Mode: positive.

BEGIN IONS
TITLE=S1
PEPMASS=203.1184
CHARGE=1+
83.0127 5
115.0542 6 C9H7+ (loss of C3H8N2O)
126.9698 5
130.0648 6 C9H8N+ (loss of C3H7NO)
133.0542 6
141.0701 5 C11H9+ (loss of CH6N2O)
143.0739 10
144.0574 7
146.0617 15
146.0958 7
154.0668 6
156.0793 5
157.0891 10
158.0642 6
158.0940 6
159.0688 85 C10H9NO+•
160.0754 19 C10H10NO+ (loss of C2H5N)
168.0817 8 C12H10N+ (loss of H2O + NH3)
169.0642 5
169.0792 5
170.0603 15
171.0683 33 C11H9NO+•
172.0719 9
174.0915 100 C11H12NO+ (loss of CH3N)
175.0938 9
184.0747 16
186.0915 64 C12H12NO+ (loss of NH3)
187.0935 14
END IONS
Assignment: Likely formula C12H14N2O ([M+H]+, ion C12H15N2O+). Confidence 0.99. tR 34 s.
Possible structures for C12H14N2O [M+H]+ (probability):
- 1-methyl-2,3,4,9-tetrahydro-1H-pyrido[3,4-b]indol-6-ol, CC1NCCc2c1[nH]c1ccc(O)cc21, p=0.24
- Tetrahydroharmol, CC1NCCc2c1[nH]c1cc(O)ccc21, p=0.13
- 1,2,3,4,5,6-hexahydroazepino[4,5-b]indol-10-ol, Oc1cccc2[nH]c3c(c12)CCNCC3, p=0.03
- not listed, p=0.60

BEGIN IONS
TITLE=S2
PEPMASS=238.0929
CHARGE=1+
68.9980 6 C3HO2+
87.0079 5 C3H3O3+
107.0862 2
109.0269 3
111.0085 40 C5H3O3+
115.0040 3
115.0397 37 C5H7O3+
123.0801 3
129.0186 30 C5H5O4+
129.0580 2
130.0189 2
131.0225 2
133.0502 9 C5H9O4+
137.0593 3
139.0031 52
141.0110 3
146.0616 2
147.0300 2
155.0007 2
157.0143 5 C6H5O5+ (loss of C2H11NO2)
157.0503 100 C7H9O4+ (loss of CH7NO3)
158.0567 3
158.9958 2
164.0702 12
165.0719 2
175.0614 2
END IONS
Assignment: Likely formula C8H12O7 ([M+NH4]+, ion C8H16NO7+). Class: Carboxylic acids and derivatives. Confidence 0.98. tR 39 s.
Possible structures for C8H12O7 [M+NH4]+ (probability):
- 2-(2-ethoxy-2-oxoethyl)-2-hydroxybutanedioic acid, CCOC(=O)CC(O)(CC(=O)O)C(=O)O, p=0.24
- 3-ethoxycarbonyl-3-hydroxypentanedioic acid, CCOC(=O)C(O)(CC(=O)O)CC(=O)O, p=0.06
- not listed, p=0.70

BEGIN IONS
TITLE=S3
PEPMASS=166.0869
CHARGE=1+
77.0401 6
79.0557 8
91.0545 9 C7H7+ benzyl/tropylium
93.0713 8
100.0103 1
103.0546 92 C8H7+ (loss of CH5NO2)
104.0583 8
118.0643 5
119.0742 4
120.0811 100 C8H10N+ phenylalanine immonium
121.0843 11
152.9883 2
END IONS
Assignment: C9H11NO2, seen as [M+H]+. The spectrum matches Phenylalanine, NC(Cc1ccccc1)C(=O)O (MSI level 2). tR 32 s.

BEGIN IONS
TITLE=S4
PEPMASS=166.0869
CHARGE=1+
77.0396 7
79.0546 6 C6H7+ (piece *c1ccccc1)
84.9589 3
91.0551 13 C7H7+ benzyl/tropylium
93.0705 6 C7H9+ (piece *Cc1ccccc1)
102.0445 2
103.0550 80 C8H7+ (loss of CH5NO2)
104.0578 7
105.0453 3
105.0700 3
118.0676 3
119.0754 3
120.0811 100 C8H10N+ phenylalanine immonium
121.0829 12
123.0770 3
END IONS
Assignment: Neutral formula C9H11NO2 ([M+H]+); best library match Phenylalanine, SMILES NC(Cc1ccccc1)C(=O)O. tR 30 s.

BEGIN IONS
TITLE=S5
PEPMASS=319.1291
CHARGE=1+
156.0650 5
160.0761 10 C10H10NO+
162.0565 3
185.0741 10
186.0784 5
187.0875 12 C11H11N2O+
213.0685 6
224.0918 2
228.0674 5 C13H10NO3+ (loss of C3H9NO2)
229.0982 27 C13H13N2O2+ (loss of C3H6O3)
230.1016 5
231.8637 2
239.0818 7 C14H11N2O2+ (loss of C2H8O3)
240.0912 5
242.1046 3
243.1142 2
253.0986 24 C15H13N2O2+ (loss of CH6O3)
255.1134 4
257.0924 54 C14H13N2O3+ (loss of C2H6O2)
258.0945 9
271.1089 8 C15H15N2O3+ (loss of CH4O2)
272.1119 2
283.1107 5
301.1195 100 C16H17N2O4+ (loss of H2O)
302.1222 30
303.1249 3
317.1111 4
319.1309 9 C16H19N2O5+ precursor
END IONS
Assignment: Likely formula C16H18N2O5 ([M+H]+, ion C16H19N2O5+). Confidence 0.84. tR 74 s.

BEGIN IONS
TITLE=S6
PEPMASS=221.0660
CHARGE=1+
68.9978 38 C3HO2+
83.0149 6
87.0079 13 C3H3O3+
98.9775 3
101.0248 9
111.0078 100 C5H3O3+
115.0392 45 C5H7O3+
129.0181 30 C5H5O4+ (loss of C3H8O3)
129.0546 4 C6H9O3+ (loss of C2H4O4)
133.0506 13 C5H9O4+ (loss of C3H4O3)
139.0032 86
157.0132 10 C6H5O5+ (loss of C2H8O2)
157.0496 55 C7H9O4+ (loss of CH2O2 + H2O)
158.0559 7
177.0043 3
177.0476 6
178.0865 9
END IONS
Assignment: Likely formula C8H12O7 ([M+H]+, ion C8H13O7+). Confidence 0.98. tR 37 s.
Possible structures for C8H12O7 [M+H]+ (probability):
- 2-(2-ethoxy-2-oxoethyl)-2-hydroxybutanedioic acid, CCOC(=O)CC(O)(CC(=O)O)C(=O)O, p=0.40
- Citronensauredimethylester, COC(=O)CC(O)(CC(=O)OC)C(=O)O, p=0.04
- 3-ethoxycarbonyl-3-hydroxypentanedioic acid, CCOC(=O)C(O)(CC(=O)O)CC(=O)O, p=0.03
- not listed, p=0.53

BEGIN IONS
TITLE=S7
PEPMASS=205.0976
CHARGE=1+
68.9984 4
91.0549 11 C7H7+
109.0665 4
111.0073 9
115.0548 12 C9H7+ (loss of C2H6N2O2)
116.0588 3
117.0576 16 C8H7N+•
118.0654 100 C8H8N+ (piece *c1c[nH]c2ccccc12)
119.0684 10
123.0767 2
127.0559 3
130.0654 26 C9H8N+ indolylmethyl (quinolinium)
131.0699 3
132.0812 31 C9H10N+ (piece *Cc1c[nH]c2ccccc12)
133.0851 4
139.0039 14
142.0656 25 C10H8N+ (loss of CH5NO2)
143.0742 37 C10H9N+•
144.0544 3
144.0805 35 C10H10N+ (loss of CH3NO2)
145.0836 8
146.0608 83 C9H8NO+ (loss of C2H5NO)
147.0647 7
155.0603 4
159.0930 17 C10H11N2+ tryptophan immonium
170.0608 18 C11H8NO+ (loss of H2O + NH3)
171.0643 8
188.0697 13
END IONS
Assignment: Putatively Tryptophan (C11H12N2O2, [M+H]+): NC(Cc1c[nH]c2ccccc12)C(=O)O. tR 63 s.

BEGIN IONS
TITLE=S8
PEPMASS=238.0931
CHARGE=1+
68.9976 8 C3HO2+
69.9998 2
83.0143 3
87.0097 8
89.0109 2
101.0247 4
105.0203 2
111.0082 44 C5H3O3+
115.0394 49 C5H7O3+
115.9937 3
116.0446 2
119.0482 3
123.0810 2
129.0186 38 C5H5O4+
129.0553 4 C6H9O3+
133.0499 10 C5H9O4+
137.0593 3
139.0027 85
140.0073 2
140.9828 2
142.0803 2
147.0291 2
157.0144 11 C6H5O5+ (loss of C2H11NO2)
157.0502 100 C7H9O4+ (loss of CH7NO3)
158.0536 7
158.9978 2
164.0690 6
185.0425 3
END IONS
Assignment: Likely formula C8H12O7 ([M+NH4]+, ion C8H16NO7+). Confidence 0.98. tR 40 s.
Possible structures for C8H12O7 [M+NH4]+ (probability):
- 2-(2-ethoxy-2-oxoethyl)-2-hydroxybutanedioic acid, CCOC(=O)CC(O)(CC(=O)O)C(=O)O, p=0.24
- 3-ethoxycarbonyl-3-hydroxypentanedioic acid, CCOC(=O)C(O)(CC(=O)O)CC(=O)O, p=0.06
- not listed, p=0.70

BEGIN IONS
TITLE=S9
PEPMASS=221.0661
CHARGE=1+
68.9980 24 C3HO2+
70.0025 2
83.0132 9 C4H3O2+
87.0082 12 C3H3O3+
101.0228 6 C4H5O3+
111.0081 100 C5H3O3+
112.0109 5
115.0037 1
115.0390 21 C5H7O3+
116.9652 2
129.0187 23 C5H5O4+ (loss of C3H8O3)
129.0555 2
130.0196 1
133.0499 9 C5H9O4+ (loss of C3H4O3)
139.0029 99
140.0064 5
157.0136 4 C6H5O5+ (loss of C2H8O2)
157.0499 18 C7H9O4+ (loss of CH2O2 + H2O)
158.0505 2
160.9534 1
177.0494 1
END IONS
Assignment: Likely formula C8H12O7 ([M+H]+, ion C8H13O7+). Confidence 1.00. tR 41 s.
Possible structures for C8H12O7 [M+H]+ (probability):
- 2-(2-ethoxy-2-oxoethyl)-2-hydroxybutanedioic acid, CCOC(=O)CC(O)(CC(=O)O)C(=O)O, p=0.40
- Citronensauredimethylester, COC(=O)CC(O)(CC(=O)OC)C(=O)O, p=0.04
- 3-ethoxycarbonyl-3-hydroxypentanedioic acid, CCOC(=O)C(O)(CC(=O)O)CC(=O)O, p=0.03
- not listed, p=0.53

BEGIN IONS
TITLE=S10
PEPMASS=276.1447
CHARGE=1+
86.0977 14 C5H12N+
87.0422 20
88.0413 13
97.0303 13
98.0971 10 C6H12N+
110.0604 7 C6H8NO+
112.0394 20 C5H6NO2+
127.0395 13 C6H7O3+
128.0726 6
128.1082 15 C7H14NO+
129.1134 7
140.1076 6 C8H14NO+
143.0581 14
154.0519 7
156.0673 7
161.0702 17
162.0525 6
164.1074 8 C10H14NO+
168.1020 8 C9H14NO2+
170.1164 6
201.0498 9
210.1134 12 C11H16NO3+ (loss of CH6O3)
212.0831 8
212.1290 40 C11H18NO3+ (loss of CH2O2 + H2O)
230.1398 100 C11H20NO4+ (loss of CH2O2)
231.1405 8
234.0722 9
258.1329 28
END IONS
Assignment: The ion is C12H22NO6+. Confidence 1.00. tR 21 s.
Possible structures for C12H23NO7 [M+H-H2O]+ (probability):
- CC(C)CC(NCC(=O)C(O)C(O)C(O)CO)C(=O)O, p=0.17
- CC(C)CC(NC(C=O)C(O)C(O)C(O)CO)C(=O)O, p=0.16
- not listed, p=0.67

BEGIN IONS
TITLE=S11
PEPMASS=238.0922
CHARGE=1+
68.9985 10
84.9954 2
87.0076 4
96.9974 7
98.0143 4
101.9976 2
105.0720 2
111.0079 52 C5H3O3+
115.0063 7
115.0396 28 C5H7O3+
120.0073 3
123.0807 2
124.9926 4
129.0180 21 C5H5O4+
133.0510 8 C5H9O4+
139.0027 100
140.0037 2
140.9887 2
143.0887 2
144.9796 2
150.9718 2
157.0128 3
157.0499 44 C7H9O4+ (loss of CH7NO3)
158.0542 2
158.9950 4
164.0693 3
168.9770 3
185.0468 6
END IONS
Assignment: Likely formula C8H12O7 ([M+NH4]+, ion C8H16NO7+). Confidence 0.98. tR 59 s.
Possible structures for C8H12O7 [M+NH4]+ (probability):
- 2-(2-ethoxy-2-oxoethyl)-2-hydroxybutanedioic acid, CCOC(=O)CC(O)(CC(=O)O)C(=O)O, p=0.24
- 3-ethoxycarbonyl-3-hydroxypentanedioic acid, CCOC(=O)C(O)(CC(=O)O)CC(=O)O, p=0.06
- not listed, p=0.70

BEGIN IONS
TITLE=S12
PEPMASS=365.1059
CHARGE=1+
110.9755 6
120.0831 3
127.0436 3
139.0061 4
144.0816 2
155.0013 22
157.0174 9
157.0491 5
158.9966 21
160.0774 3
173.0122 15
174.0917 4
175.0270 2
177.0097 8
182.9988 6
185.0427 20 C6H10NaO5+
186.0458 2
186.0930 7
191.0241 7
201.0068 19
203.0536 100 C6H12NaO6+
203.1194 5
204.0580 10
205.0559 3
207.0257 10
219.0191 8
237.0304 6
365.1028 40 C12H22NaO11+ precursor
END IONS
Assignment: The ion is C12H22NaO11+. Confidence 1.00. tR 32 s.

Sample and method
Source given for the study: food metagenome
MS platform: maXis
Preparation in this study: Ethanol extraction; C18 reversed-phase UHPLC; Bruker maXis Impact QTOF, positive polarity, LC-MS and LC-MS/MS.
Study design: Untargeted metabolomics of food samples from an Amazonian community along an urbanization gradient, compared with foods from a New York setting. Foods were extracted in ethanol and profiled by LC-MS/MS; no intervention design.
Material: food
Setting: Amazon food
Food: Plantain
Method: C18 RP-UHPLC, maXis Impact, positive mode
Extract: ethanol
Data set: UrbanizationGradient Foods
Accession: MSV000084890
